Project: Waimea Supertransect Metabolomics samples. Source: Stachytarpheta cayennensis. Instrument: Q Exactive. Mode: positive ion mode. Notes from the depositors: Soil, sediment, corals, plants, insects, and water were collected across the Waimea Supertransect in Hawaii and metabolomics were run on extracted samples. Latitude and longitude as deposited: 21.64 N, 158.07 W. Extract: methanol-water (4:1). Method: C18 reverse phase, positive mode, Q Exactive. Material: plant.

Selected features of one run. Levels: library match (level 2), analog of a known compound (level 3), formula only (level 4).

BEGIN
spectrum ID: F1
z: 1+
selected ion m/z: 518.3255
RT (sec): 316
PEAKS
(86.0971 : 206) [C5H12N+],
(104.1075 : 827) [C5H14NO+],
(125.0001 : 95) [C2H6O4P+],
(184.0735 : 1000) [C5H15NO4P+],
(500.3143 : 86) [C26H47NO6P+ (H2O lost)],
(518.3247 : 166) [C26H49NO7P+ precursor]
END
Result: Fragments are those of a lysophosphatidylcholine. Mass fits LPC 18:3, C26H48NO7P, as [M+H]+.

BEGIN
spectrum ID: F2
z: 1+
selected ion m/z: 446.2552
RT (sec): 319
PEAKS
(91.0553 : 33),
(107.0862 : 76) [C8H11+],
(119.0860 : 1000) [C9H11+],
(129.0549 : 29),
(133.0652 : 22),
(135.0807 : 338) [C9H11O+],
(236.1494 : 223) [C10H22NO5+],
(281.1380 : 39),
(415.2105 : 36),
(428.3368 : 52)
END
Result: Composition C25H36NO6+; not identified further.

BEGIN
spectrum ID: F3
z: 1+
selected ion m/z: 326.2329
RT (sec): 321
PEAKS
(79.0550 : 458) [C6H7+],
(81.0705 : 575) [C6H9+],
(93.0705 : 598) [C7H9+],
(95.0497 : 394) [C6H7O+],
(109.0653 : 372) [C7H9O+],
(121.0651 : 361) [C8H9O+],
(135.1169 : 447) [C10H15+ (C8H17NO4 lost)],
(137.0600 : 1000) [C8H9O2+ (C10H23NO2 lost)],
(149.0600 : 537) [C9H9O2+ (C9H23NO2 lost)],
(151.0757 : 348) [C9H11O2+ (C9H21NO2 lost)]
END
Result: Composition C18H32NO4+; not identified further.

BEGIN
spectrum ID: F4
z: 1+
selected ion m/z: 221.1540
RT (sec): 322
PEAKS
(90.9772 : 53),
(95.0862 : 26) [C7H11+ (C7H10O2 lost)],
(119.0860 : 56) [C9H11+ (C5H10O2 lost)],
(133.1014 : 138) [C10H13+ (C4H8O2 lost)],
(151.0754 : 90) [C9H11O2+ (C5H10 lost)],
(161.1327 : 406) [C12H17+ (C2H4O2 lost)],
(165.0917 : 28) [C10H13O2+ (C4H8 lost)],
(179.1431 : 44) [C12H19O+ (C2H2O lost)],
(203.1433 : 30) [C14H19O+ (H2O lost)],
(221.1539 : 1000) [C14H21O2+ precursor]
END
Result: Composition C14H21O2+; not identified further.

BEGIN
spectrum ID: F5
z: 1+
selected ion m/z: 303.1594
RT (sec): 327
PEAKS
(87.0447 : 170) [C4H7O2+],
(93.0705 : 38),
(115.0394 : 1000) [C5H7O3+ (C13H16O lost)],
(133.0651 : 28),
(161.0599 : 39),
(175.0757 : 110) [C11H11O2+ (C7H12O2 lost)],
(189.1277 : 70) [C13H17O+ (C5H6O3 lost)]
END
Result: Composition C18H23O4+; not identified further.

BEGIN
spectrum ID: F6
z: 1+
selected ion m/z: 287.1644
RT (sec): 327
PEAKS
(91.0549 : 499) [C7H7+ (C11H16O3 lost)],
(105.0705 : 424) [C8H9+ (C10H14O3 lost)],
(117.0702 : 549) [C9H9+ (C9H14O3 lost)],
(129.0703 : 625) [C10H9+ (C8H14O3 lost)],
(131.0860 : 456) [C10H11+ (C8H12O3 lost)],
(143.0858 : 460) [C11H11+ (C7H12O3 lost)],
(155.0858 : 426) [C12H11+ (C6H12O3 lost)],
(167.0859 : 439) [C13H11+ (C5H12O3 lost)],
(269.1540 : 525) [C18H21O2+ (H2O lost)],
(287.1642 : 1000) [C18H23O3+ precursor]
END
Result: Composition C18H23O3+; not identified further.

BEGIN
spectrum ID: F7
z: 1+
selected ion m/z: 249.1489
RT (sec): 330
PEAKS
(81.0707 : 66) [C6H9+ (C9H12O3 lost)],
(95.0861 : 53) [C7H11+ (C8H10O3 lost)],
(113.0235 : 85) [C5H5O3+ (C10H16 lost)],
(121.1015 : 159) [C9H13+ (C6H8O3 lost)],
(175.0757 : 81) [C11H11O2+ (C4H10O lost)],
(179.0705 : 365) [C10H11O3+ (C5H10 lost)],
(193.0861 : 65) [C11H13O3+ (C4H8 lost)],
(213.1271 : 78),
(231.1382 : 1000) [C15H19O2+ (H2O lost)],
(249.1487 : 693) [C15H21O3+ precursor]
END
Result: C15H21O3+; most likely C15H20O3 as [M+H]+. No structure assigned.

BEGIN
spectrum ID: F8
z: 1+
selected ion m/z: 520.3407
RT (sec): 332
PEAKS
(86.0971 : 212) [C5H12N+],
(104.1075 : 765) [C5H14NO+],
(125.0002 : 77) [C2H6O4P+],
(184.0736 : 1000) [C5H15NO4P+],
(502.3291 : 84) [C26H49NO6P+ (H2O lost)],
(520.3400 : 196) [C26H51NO7P+ precursor]
END
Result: Lipid: LPC 18:2 (C26H50NO7P, [M+H]+). The chain is known only by its carbons and double bonds.

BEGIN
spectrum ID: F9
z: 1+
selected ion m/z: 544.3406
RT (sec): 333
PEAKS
(86.0971 : 223) [C5H12N+],
(104.1075 : 877) [C5H14NO+],
(124.9999 : 67) [C2H6O4P+],
(184.0736 : 1000) [C5H15NO4P+],
(526.3284 : 73),
(544.3403 : 186) [C28H51NO7P+ precursor]
END
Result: Level 3: LPC 20:4 | C28H50NO7P | [M+H]+. The chain is known only by its carbons and double bonds.

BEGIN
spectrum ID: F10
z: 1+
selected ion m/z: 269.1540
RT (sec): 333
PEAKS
(91.0547 : 147) [C7H7+ (C11H14O2 lost)],
(117.0702 : 150) [C9H9+ (C9H12O2 lost)],
(129.0701 : 185) [C10H9+ (C8H12O2 lost)],
(141.0700 : 155) [C11H9+ (C7H12O2 lost)],
(155.0856 : 134) [C12H11+ (C6H10O2 lost)],
(167.0858 : 300) [C13H11+ (C5H10O2 lost)],
(181.1013 : 283) [C14H13+ (C4H8O2 lost)],
(207.1176 : 140) [C16H15+ (C2H6O2 lost)],
(209.1327 : 590) [C16H17+ (C2H4O2 lost)],
(269.1538 : 1000) [C18H21O2+ precursor]
END
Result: Composition C18H21O2+; not identified further.

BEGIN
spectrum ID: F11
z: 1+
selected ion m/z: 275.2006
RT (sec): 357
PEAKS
(91.0548 : 268) [C7H7+ (C11H20O2 lost)],
(105.0704 : 198) [C8H9+ (C10H18O2 lost)],
(117.0703 : 187) [C9H9+ (C9H18O2 lost)],
(119.0858 : 229) [C9H11+ (C9H16O2 lost)],
(131.0857 : 406) [C10H11+ (C8H16O2 lost)],
(145.1013 : 501) [C11H13+ (C7H14O2 lost)],
(159.1169 : 318) [C12H15+ (C6H12O2 lost)],
(215.1797 : 732) [C16H23+ (C2H4O2 lost)],
(257.1899 : 288) [C18H25O+ (H2O lost)],
(275.2006 : 1000) [C18H27O2+ precursor]
END
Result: Composition C18H27O2+; not identified further.

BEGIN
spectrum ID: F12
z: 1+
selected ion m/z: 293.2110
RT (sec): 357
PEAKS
(81.0705 : 285) [C6H9+],
(95.0861 : 276) [C7H11+ (C11H18O3 lost)],
(101.0239 : 277) [C4H5O3+ (C14H24 lost)],
(131.0858 : 286) [C10H11+ (C8H18O3 lost)],
(145.1012 : 331) [C11H13+ (C7H16O3 lost)],
(149.0598 : 1000) [C9H9O2+ (C9H20O lost)],
(151.0755 : 371) [C9H11O2+ (C9H18O lost)],
(177.0912 : 290) [C11H13O2+ (C7H16O lost)],
(215.1796 : 487) [C16H23+ (C2H6O3 lost)],
(275.2006 : 574) [C18H27O2+ (H2O lost)]
END
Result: Composition C18H29O3+; not identified further.

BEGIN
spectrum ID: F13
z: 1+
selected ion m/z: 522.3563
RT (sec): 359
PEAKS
(86.0971 : 176) [C5H12N+],
(104.1075 : 861) [C5H14NO+],
(125.0001 : 77) [C2H6O4P+],
(184.0735 : 1000) [C5H15NO4P+],
(504.3449 : 94) [C26H51NO6P+ (H2O lost)],
(522.3557 : 208) [C26H53NO7P+ precursor]
END
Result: Fragments are those of a lysophosphatidylcholine. Mass fits LPC 18:1, C26H52NO7P, as [M+H]+. Double-bond position and branching are not determined.

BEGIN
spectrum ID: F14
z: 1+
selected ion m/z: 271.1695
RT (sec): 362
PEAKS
(91.0548 : 338) [C7H7+ (C11H16O2 lost)],
(117.0702 : 344) [C9H9+ (C9H14O2 lost)],
(129.0701 : 325) [C10H9+ (C8H14O2 lost)],
(131.0857 : 264) [C10H11+ (C8H12O2 lost)],
(141.0700 : 535) [C11H9+ (C7H14O2 lost)],
(143.0857 : 280) [C11H11+ (C7H12O2 lost)],
(155.0858 : 675) [C12H11+ (C6H12O2 lost)],
(169.1012 : 713) [C13H13+ (C5H10O2 lost)],
(211.1483 : 495) [C16H19+ (C2H4O2 lost)],
(271.1690 : 1000) [C18H23O2+ precursor]
END
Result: Composition C18H23O2+; not identified further.

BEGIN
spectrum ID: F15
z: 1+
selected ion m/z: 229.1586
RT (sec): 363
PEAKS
(91.0545 : 160) [C7H7+ (C9H14O lost)],
(131.0861 : 146) [C10H11+ (C6H10O lost)],
(141.0702 : 223) [C11H9+ (C5H12O lost)],
(145.0647 : 189) [C10H9O+ (C6H12 lost)],
(155.0860 : 154) [C12H11+ (C4H10O lost)],
(169.1014 : 676) [C13H13+ (C3H8O lost)],
(173.0964 : 219) [C12H13O+ (C4H8 lost)],
(183.1168 : 181) [C14H15+ (C2H6O lost)],
(187.1121 : 218) [C13H15O+ (C3H6 lost)],
(229.1591 : 1000) [C16H21O+ precursor]
END
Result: Composition C16H21O+; not identified further.

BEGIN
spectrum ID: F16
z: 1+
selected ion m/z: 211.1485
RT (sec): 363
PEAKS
(91.0549 : 59) [C7H7+ (C9H12 lost)],
(98.9849 : 61),
(141.0705 : 140) [C11H9+ (C5H10 lost)],
(154.0779 : 59) [C12H10+•],
(155.0857 : 341) [C12H11+ (C4H8 lost)],
(167.0859 : 85) [C13H11+ (C3H8 lost)],
(169.1013 : 554) [C13H13+ (C3H6 lost)],
(183.1170 : 198) [C14H15+ (C2H4 lost)],
(193.1017 : 89),
(211.1483 : 1000) [C16H19+ precursor]
END
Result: Composition C16H19+; not identified further. May be an in-source fragment of F14.

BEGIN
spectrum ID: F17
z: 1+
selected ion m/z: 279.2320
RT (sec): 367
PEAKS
(81.0706 : 1000) [C6H9+ (C12H22O2 lost)],
(93.0705 : 112) [C7H9+ (C11H22O2 lost)],
(95.0861 : 986) [C7H11+ (C11H20O2 lost)],
(107.0861 : 103) [C8H11+ (C10H20O2 lost)],
(109.1017 : 400) [C8H13+ (C10H18O2 lost)],
(121.1016 : 129) [C9H13+ (C9H18O2 lost)],
(123.1172 : 246) [C9H15+ (C9H16O2 lost)],
(137.1326 : 142) [C10H17+ (C8H14O2 lost)],
(173.1329 : 102),
(279.2321 : 307) [C18H31O2+ precursor]
END
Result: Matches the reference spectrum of FA 18:3: C18H30O2, ion [M+H]+. Double-bond position and branching are not determined. Class: fatty acid.

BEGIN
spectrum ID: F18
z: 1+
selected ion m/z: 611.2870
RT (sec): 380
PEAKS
(421.2390 : 128),
(451.2135 : 67),
(465.2291 : 176),
(466.2348 : 66),
(494.2679 : 78),
(537.2502 : 73) [C32H33N4O4+ (C3H6O2 lost)],
(538.2579 : 230) [C32H34N4O4+•],
(565.2817 : 87) [C34H37N4O4+ (CH2O2 lost)],
(567.2972 : 342) [C34H39N4O4+ (CO2 lost)],
(611.2869 : 1000) [C35H39N4O6+ precursor]
END
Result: C35H39N4O6+; most likely C35H38N4O6 as [M+H]+. No structure assigned. Likely class: Tetrapyrroles and derivatives.
Possible structures for C35H38N4O6 [M+H]+ (probability): CCC1=C(C)C2=NC1=CC1=NC(=C(CC(=O)OC)C3=NC(=CC4=NC(=C2)C(CC)=C4C)C(C)C3CCC(=O)O)C(C(=O)O)=C1C (in silico): 0.06 | CCC1c2cc3[nH]c4c(c3C)C(=O)C(C(=O)O)c4c3nc(cc4[nH]c(cc(n2)C1C)c(C(C)=O)c4C)C(C)C3CCC(=O)OC: 0.06 | not listed: 0.88

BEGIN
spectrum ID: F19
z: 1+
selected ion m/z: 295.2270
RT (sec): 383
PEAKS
(79.0549 : 205) [C6H7+],
(81.0706 : 242) [C6H9+],
(93.0705 : 360) [C7H9+],
(95.0861 : 217) [C7H11+],
(99.0810 : 232) [C6H11O+ (C12H20O2 lost)],
(107.0860 : 261) [C8H11+ (C10H20O3 lost)],
(121.1015 : 283) [C9H13+ (C9H18O3 lost)],
(135.1170 : 354) [C10H15+ (C8H16O3 lost)],
(179.1432 : 1000) [C12H19O+ (C6H12O2 lost)],
(277.2166 : 320) [C18H29O2+ (H2O lost)]
END
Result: C18H30O3, seen as [M+H]+: FA 18:3;O.

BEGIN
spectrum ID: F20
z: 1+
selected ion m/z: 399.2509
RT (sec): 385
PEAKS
(83.0862 : 261) [C6H11+],
(98.9846 : 190) [H4O4P+],
(101.0966 : 271) [C6H13O+],
(125.0001 : 70) [C2H6O4P+],
(143.0105 : 173) [C2H8O5P+],
(199.0732 : 1000) [C6H16O5P+],
(262.9225 : 45),
(299.1618 : 338) [C12H28O6P+ (C6H12O lost)],
(309.9194 : 36),
(399.2505 : 92) [C18H40O7P+ precursor]
END
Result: Formula C18H39O7P, ion [M+H]+. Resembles Tri(butoxyethyl)phosphate (CCCCOCCOP(=O)(OCCOCCCC)OCCOCCCC) but not peak for peak; possibly an isomer. Belongs to Organic acids and derivatives > Organic phosphoric acids and derivatives.

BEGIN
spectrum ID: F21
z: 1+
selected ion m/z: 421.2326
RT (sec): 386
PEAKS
(80.9484 : 32),
(90.9772 : 49),
(141.0886 : 21) [C6H14NaO2+],
(146.9819 : 372) [C2H5NaO4P+],
(203.0445 : 54) [C6H13NaO4P+],
(216.9228 : 16),
(221.0550 : 90) [C6H15NaO5P+],
(245.0611 : 12),
(321.1440 : 312) [C12H27NaO6P+ (C6H12O lost)],
(421.2328 : 1000) [C18H39NaO7P+ precursor]
END
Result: C18H39NaO7P+; most likely C18H39O7P as [M+Na]+. No structure assigned.
Possible structures for C18H39O7P [M+Na]+ (probability): Tri(butoxyethyl)phosphate, CCCCOCCOP(=O)(OCCOCCCC)OCCOCCCC: 0.17 | not listed: 0.83

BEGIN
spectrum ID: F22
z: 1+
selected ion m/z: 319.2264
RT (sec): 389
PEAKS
(91.0547 : 613) [C7H7+],
(99.0810 : 1000) [C6H11O+],
(105.0703 : 399) [C8H9+],
(117.0703 : 783) [C9H9+],
(119.0859 : 805) [C9H11+],
(143.0854 : 670) [C11H11+ (C9H20O3 lost)],
(151.1117 : 822) [C10H15O+ (C10H16O2 lost)],
(169.1013 : 524) [C13H13+ (C7H18O3 lost)],
(185.1326 : 490) [C14H17+ (C6H14O3 lost)],
(187.1118 : 583) [C13H15O+ (C7H16O2 lost)]
END
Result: Composition C20H31O3+; not identified further.

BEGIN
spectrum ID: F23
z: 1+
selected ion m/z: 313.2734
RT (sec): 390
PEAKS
(81.0705 : 172) [C6H9+],
(83.0862 : 126) [C6H11+],
(85.1019 : 193) [C6H13+],
(95.0861 : 235) [C7H11+],
(97.1016 : 67) [C7H13+],
(109.1014 : 78) [C8H13+],
(123.1170 : 55) [C9H15+ (C10H22O3 lost)],
(239.2372 : 45) [C16H31O+ (C3H6O2 lost)],
(257.2473 : 73),
(313.2738 : 1000) [C19H37O3+ precursor]
END
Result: Composition C19H37O3+; not identified further. Likely class: Glycerolipids.

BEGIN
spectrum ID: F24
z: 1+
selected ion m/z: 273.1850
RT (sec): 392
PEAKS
(79.0549 : 95) [C6H7+ (C12H18O2 lost)],
(131.0859 : 150) [C10H11+ (C8H14O2 lost)],
(145.1014 : 101) [C11H13+ (C7H12O2 lost)],
(157.1016 : 92) [C12H13+ (C6H12O2 lost)],
(159.1173 : 100) [C12H15+ (C6H10O2 lost)],
(171.1170 : 144) [C13H15+ (C5H10O2 lost)],
(213.1643 : 362) [C16H21+ (C2H4O2 lost)],
(237.1648 : 117) [C18H21+ (2 H2O lost)],
(255.1747 : 195) [C18H23O+ (H2O lost)],
(273.1853 : 1000) [C18H25O2+ precursor]
END
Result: Composition C18H25O2+; not identified further.

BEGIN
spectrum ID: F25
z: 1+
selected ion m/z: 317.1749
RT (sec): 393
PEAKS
(87.0449 : 178) [C4H7O2+],
(95.0862 : 163) [C7H11+],
(115.0393 : 909) [C5H7O3+],
(133.0647 : 99) [C9H9O+ (C10H16O3 lost)],
(161.0603 : 113) [C10H9O2+ (C9H16O2 lost)],
(168.9808 : 123),
(216.0782 : 804) [C13H12O3+•],
(248.1043 : 118) [C14H16O4+•],
(285.1486 : 910) [C18H21O3+ (CH4O lost)],
(317.1751 : 1000) [C19H25O4+ precursor]
END
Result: Composition C19H25O4+; not identified further.

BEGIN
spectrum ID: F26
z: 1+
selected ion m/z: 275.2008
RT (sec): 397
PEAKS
(93.0704 : 36),
(111.0808 : 196) [C7H11O+ (C11H16O lost)],
(123.0807 : 72) [C8H11O+ (C10H16O lost)],
(135.0806 : 141) [C9H11O+ (C9H16O lost)],
(165.1277 : 39),
(181.1223 : 149) [C11H17O2+ (C7H10 lost)],
(191.1432 : 1000) [C13H19O+ (C5H8O lost)],
(217.1596 : 35),
(257.1903 : 32),
(275.2004 : 226) [C18H27O2+ precursor]
END
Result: Composition C18H27O2+; not identified further.

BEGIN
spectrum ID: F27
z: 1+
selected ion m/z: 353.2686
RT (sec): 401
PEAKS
(81.0706 : 192) [C6H9+],
(95.0862 : 220) [C7H11+],
(99.0810 : 123) [C6H11O+],
(107.0861 : 111) [C8H11+],
(109.0652 : 153),
(165.1277 : 754) [C11H17O+ (C10H20O3 lost)],
(209.1906 : 193),
(289.2525 : 328) [C20H33O+ (CH2O2 + H2O lost)],
(317.2478 : 807) [C21H33O2+ (2 H2O lost)],
(335.2582 : 1000) [C21H35O3+ (H2O lost)]
END
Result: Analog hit: FA 18:2;O | [M+H]+ | delta +56.0262 | +C3H4O. 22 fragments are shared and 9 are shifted. Likely C21H36O4, observed as [M+H]+. The link is tentative.

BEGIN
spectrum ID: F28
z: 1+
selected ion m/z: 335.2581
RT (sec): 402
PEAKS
(81.0706 : 120) [C6H9+],
(93.0705 : 161) [C7H9+],
(109.0655 : 192) [C7H9O+],
(119.0861 : 123) [C9H11+],
(163.1116 : 79) [C11H15O+ (C10H20O2 lost)],
(165.1277 : 1000) [C11H17O+ (C10H18O2 lost)],
(177.1274 : 94) [C12H17O+ (C9H18O2 lost)],
(289.2531 : 117) [C20H33O+ (CH2O2 lost)],
(317.2478 : 853) [C21H33O2+ (H2O lost)],
(335.2577 : 960) [C21H35O3+ precursor]
END
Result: Composition C21H35O3+; not identified further. May be an in-source fragment of F27.

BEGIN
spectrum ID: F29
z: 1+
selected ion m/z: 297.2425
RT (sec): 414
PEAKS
(81.0706 : 121) [C6H9+],
(95.0861 : 153) [C7H11+],
(109.1018 : 74) [C8H13+ (C10H20O3 lost)],
(121.1014 : 37),
(123.1171 : 34),
(141.1277 : 51) [C9H17O+ (C9H16O2 lost)],
(169.1589 : 129) [C11H21O+ (C7H12O2 lost)],
(183.1382 : 1000) [C11H19O2+ (C7H14O lost)],
(251.2372 : 152) [C17H31O+ (CH2O2 lost)],
(279.2329 : 49) [C18H31O2+ (H2O lost)]
END
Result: Composition C18H33O3+; not identified further.

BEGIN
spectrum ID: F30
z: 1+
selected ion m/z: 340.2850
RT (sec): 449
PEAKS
(81.0706 : 101) [C6H9+],
(83.0862 : 97) [C6H11+],
(95.0861 : 86) [C7H11+],
(97.1017 : 96) [C7H13+],
(109.1015 : 76) [C8H13+],
(142.1591 : 107) [C9H20N+ (C11H18O3 lost)],
(263.2371 : 76) [C18H31O+ (C2H7NO2 lost)],
(280.2638 : 142) [C18H34NO+ (C2H4O2 lost)],
(298.2743 : 236) [C18H36NO2+ (C2H2O lost)],
(340.2849 : 1000) [C20H38NO3+ precursor]
END
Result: Composition C20H38NO3+; not identified further.
